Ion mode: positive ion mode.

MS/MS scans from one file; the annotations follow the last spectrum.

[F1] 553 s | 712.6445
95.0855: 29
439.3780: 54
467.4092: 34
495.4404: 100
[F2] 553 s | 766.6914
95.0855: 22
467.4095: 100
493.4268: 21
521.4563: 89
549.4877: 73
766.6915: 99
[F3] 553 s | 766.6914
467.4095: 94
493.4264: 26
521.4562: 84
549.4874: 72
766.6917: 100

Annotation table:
F1 (712.6445): Tentative composition C43H86NO6+.
Peak formulas, by exact mass: m/z 495.4404 C31H59O4+; m/z 467.4092 C29H55O4+; m/z 439.3780 C27H51O4+; m/z 95.0855 C7H11+
F2 (766.6914): triacylglycerol; TG 44:1; C47H88O6; [M+NH4]+.
Peak formulas, by exact mass: m/z 766.6915 precursor; m/z 549.4877 C35H65O4+; m/z 521.4563 C33H61O4+; m/z 467.4095 C29H55O4+; m/z 95.0855 C7H11+
F3 (766.6914): C47H92NO6+; most likely C47H88O6 as [M+NH4]+. No structure assigned. Class: Glycerolipids.
Peak formulas, by exact mass: m/z 766.6917 precursor; m/z 549.4874 C35H65O4+; m/z 521.4562 C33H61O4+; m/z 493.4264 C31H57O4+; m/z 467.4095 C29H55O4+
